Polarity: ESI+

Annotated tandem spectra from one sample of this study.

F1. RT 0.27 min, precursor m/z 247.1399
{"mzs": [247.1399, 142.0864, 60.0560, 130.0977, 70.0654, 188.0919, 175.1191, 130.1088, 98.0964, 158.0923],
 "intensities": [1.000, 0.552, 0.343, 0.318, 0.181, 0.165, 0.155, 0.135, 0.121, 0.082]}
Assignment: Likely formula C9H18N4O4 ([M+H]+, ion C9H19N4O4+). (p = 0.97).
Structure candidates for C9H18N4O4 [M+H]+, most likely first: Octopine, CC(NC(CCCNC(=N)N)C(=O)O)C(=O)O 0.46 | something else 0.54
Fragment ions: m/z 70.0654 C4H8N+ | m/z 98.0964 C6H12N+ | m/z 130.0977 C5H12N3O+ | m/z 142.0864 C7H12NO2+ | m/z 158.0923 C6H12N3O2+ | m/z 175.1191 C6H15N4O2+ | m/z 188.0919 C8H14NO4+ | m/z 247.1399 C9H19N4O4+ (precursor)

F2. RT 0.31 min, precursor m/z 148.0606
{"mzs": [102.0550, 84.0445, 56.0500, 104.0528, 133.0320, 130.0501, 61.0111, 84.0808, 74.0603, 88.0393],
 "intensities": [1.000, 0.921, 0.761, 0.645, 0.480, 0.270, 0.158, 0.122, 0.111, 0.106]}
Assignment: Composition C5H10NO4+; not identified further. (p = 1.00).
Fragment ions: m/z 56.0500 C3H6N+ | m/z 74.0603 C3H8NO+ | m/z 84.0445 C4H6NO+ | m/z 88.0393 C3H6NO2+ | m/z 102.0550 C4H8NO2+ | m/z 130.0501 C5H8NO3+

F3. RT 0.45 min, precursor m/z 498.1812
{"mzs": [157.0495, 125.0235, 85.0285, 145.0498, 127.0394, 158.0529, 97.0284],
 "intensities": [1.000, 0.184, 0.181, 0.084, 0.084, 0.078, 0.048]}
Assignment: Likely formula C19H28O14 ([M+NH4]+, ion C19H32NO14+). (p = 0.98).
Structure candidates for C19H28O14 [M+NH4]+, most likely first: COc1cc(OC2OC(COC3OC(CO)C(O)C(O)C3O)C(O)C(O)C2O)cc(O)c1O (in silico) 0.09 | COc1c(O)cc(OC2OC(COC3OC(CO)C(O)C(O)C3O)C(O)C(O)C2O)cc1O (in silico) 0.04 | something else 0.87
Fragment ions: m/z 85.0285 C4H5O2+ | m/z 97.0284 C5H5O2+ | m/z 125.0235 C6H5O3+ | m/z 127.0394 C6H7O3+ | m/z 145.0498 C6H9O4+ | m/z 157.0495 C7H9O4+

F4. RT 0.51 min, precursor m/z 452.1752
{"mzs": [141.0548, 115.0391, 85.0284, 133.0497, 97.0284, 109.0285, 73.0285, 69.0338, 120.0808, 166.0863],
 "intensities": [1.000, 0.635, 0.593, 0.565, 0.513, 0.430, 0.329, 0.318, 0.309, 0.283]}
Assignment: Composition C18H30NO12+; not identified further. (p = 0.99).
Fragment ions: m/z 69.0338 C4H5O+ | m/z 73.0285 C3H5O2+ | m/z 85.0284 C4H5O2+ | m/z 97.0284 C5H5O2+ | m/z 109.0285 C6H5O2+ | m/z 115.0391 C5H7O3+ | m/z 133.0497 C5H9O4+ | m/z 141.0548 C7H9O3+ | m/z 166.0863 C9H12NO2+

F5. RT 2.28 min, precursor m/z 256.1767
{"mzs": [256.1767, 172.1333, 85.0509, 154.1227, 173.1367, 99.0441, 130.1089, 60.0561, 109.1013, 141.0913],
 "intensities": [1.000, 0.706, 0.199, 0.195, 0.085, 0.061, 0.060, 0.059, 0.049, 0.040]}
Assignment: The ion is best explained as C11H22N5O2+.
Fragment ions: m/z 99.0441 C5H7O2+ | m/z 109.1013 C8H13+ | m/z 141.0913 C8H13O2+ | m/z 154.1227 C9H16NO+ | m/z 172.1333 C9H18NO2+ | m/z 256.1767 C11H22N5O2+ (precursor)

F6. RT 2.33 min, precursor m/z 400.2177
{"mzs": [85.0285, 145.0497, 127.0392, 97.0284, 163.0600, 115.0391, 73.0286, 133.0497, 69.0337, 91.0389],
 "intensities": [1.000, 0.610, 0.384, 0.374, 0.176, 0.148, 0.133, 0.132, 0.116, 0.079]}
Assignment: Likely formula C16H30O10 ([M+NH4]+, ion C16H34NO10+). Likely class: Fatty Acyls. (p = 0.97).
Structure candidates for C16H30O10 [M+NH4]+, most likely first: CC(C)CCOC1OC(COC2OCC(O)C(O)C2O)C(O)C(O)C1O 0.10 | CCCCCOC1OC(COC2OCC(O)C(O)C2O)C(O)C(O)C1O (in silico) 0.08 | something else 0.82
Fragment ions: m/z 69.0337 C4H5O+ | m/z 73.0286 C3H5O2+ | m/z 85.0285 C4H5O2+ | m/z 91.0389 C3H7O3+ | m/z 97.0284 C5H5O2+ | m/z 115.0391 C5H7O3+ | m/z 127.0392 C6H7O3+ | m/z 133.0497 C5H9O4+ | m/z 145.0497 C6H9O4+ | m/z 163.0600 C6H11O5+

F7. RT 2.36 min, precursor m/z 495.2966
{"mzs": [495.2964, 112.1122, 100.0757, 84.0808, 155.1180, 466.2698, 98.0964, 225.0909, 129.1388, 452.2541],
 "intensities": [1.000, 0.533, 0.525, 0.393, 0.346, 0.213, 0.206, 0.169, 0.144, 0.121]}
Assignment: Likely formula C28H38N4O4 ([M+H]+, ion C28H39N4O4+). (p = 0.95).
Structure candidates for C28H38N4O4 [M+H]+, most likely first: O=C1CC2NCCCNCCCCN(CCCN1)C(=O)CCc1ccc(O)c(c1)Oc1ccc2cc1 (in silico) 0.17 | O=C1CC2NCCCNCCCCN(CCCN1)C(=O)C(Cc1ccc(O)cc1)c1cc2ccc1O (in silico) 0.03 | something else 0.80
Fragment ions: m/z 84.0808 C5H10N+ | m/z 98.0964 C6H12N+ | m/z 100.0757 C5H10NO+ | m/z 112.1122 C7H14N+ | m/z 129.1388 C7H17N2+ | m/z 155.1180 C8H15N2O+ | m/z 225.0909 C15H13O2+ | m/z 452.2541 C26H34N3O4+ | m/z 466.2698 C27H36N3O4+ | m/z 495.2964 C28H39N4O4+ (precursor)

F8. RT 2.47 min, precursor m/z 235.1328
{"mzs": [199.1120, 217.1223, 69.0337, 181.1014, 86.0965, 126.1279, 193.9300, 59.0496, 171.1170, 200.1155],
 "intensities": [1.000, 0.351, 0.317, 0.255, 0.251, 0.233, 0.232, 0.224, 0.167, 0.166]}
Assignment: Formula only (level 4): ion C14H19O3+; adduct uncertain.
Fragment ions: m/z 59.0496 C3H7O+ | m/z 69.0337 C4H5O+ | m/z 171.1170 C13H15+ | m/z 181.1014 C14H13+ | m/z 199.1120 C14H15O+ | m/z 217.1223 C14H17O2+

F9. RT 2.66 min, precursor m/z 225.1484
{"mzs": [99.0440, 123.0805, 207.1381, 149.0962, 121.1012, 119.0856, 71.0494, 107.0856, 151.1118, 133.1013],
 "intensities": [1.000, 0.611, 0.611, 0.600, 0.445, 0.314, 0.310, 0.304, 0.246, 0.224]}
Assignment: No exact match. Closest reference: 7-methylidene-10-oxo-4-propan-2-ylundec-5-enoic acid, C=C(C=CC(CCC(=O)O)C(C)C)CCC(C)=O ([M+H]+ 253.1798), shifted by -28.0313 (-C2H4). Likely C13H20O3, observed as [M+H]+. Treat the relationship as a lead only.
Fragment ions: m/z 99.0440 C5H7O2+ | m/z 107.0856 C8H11+ | m/z 119.0856 C9H11+ | m/z 121.1012 C9H13+ | m/z 123.0805 C8H11O+ | m/z 133.1013 C10H13+ | m/z 149.0962 C10H13O+ | m/z 207.1381 C13H19O2+

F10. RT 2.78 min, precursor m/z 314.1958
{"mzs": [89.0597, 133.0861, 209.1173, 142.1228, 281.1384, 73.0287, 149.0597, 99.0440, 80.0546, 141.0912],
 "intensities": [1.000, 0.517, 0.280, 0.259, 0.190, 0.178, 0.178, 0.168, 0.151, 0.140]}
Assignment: Composition C16H28NO5+; not identified further. (p = 0.93).
Fragment ions: m/z 73.0287 C3H5O2+ | m/z 89.0597 C4H9O2+ | m/z 99.0440 C5H7O2+ | m/z 133.0861 C6H13O3+ | m/z 141.0912 C8H13O2+ | m/z 149.0597 C9H9O2+ | m/z 209.1173 C12H17O3+

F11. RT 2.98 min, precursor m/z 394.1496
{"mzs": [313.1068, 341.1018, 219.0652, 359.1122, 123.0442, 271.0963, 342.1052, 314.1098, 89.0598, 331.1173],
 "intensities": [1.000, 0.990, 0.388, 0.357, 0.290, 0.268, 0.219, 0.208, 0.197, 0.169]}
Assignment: Likely formula C19H20O8 ([M+NH4]+, ion C19H24NO8+). (p = 0.96).
Fragment ions: m/z 89.0598 C4H9O2+ | m/z 123.0442 C7H7O2+ | m/z 219.0652 C12H11O4+ | m/z 271.0963 C16H15O4+ | m/z 313.1068 C18H17O5+ | m/z 331.1173 C18H19O6+ | m/z 341.1018 C19H17O6+ | m/z 359.1122 C19H19O7+

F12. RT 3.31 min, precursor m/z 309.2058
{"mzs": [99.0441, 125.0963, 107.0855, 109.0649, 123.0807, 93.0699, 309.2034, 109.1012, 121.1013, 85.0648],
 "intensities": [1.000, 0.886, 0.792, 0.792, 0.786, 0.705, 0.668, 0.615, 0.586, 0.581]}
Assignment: Unknown.
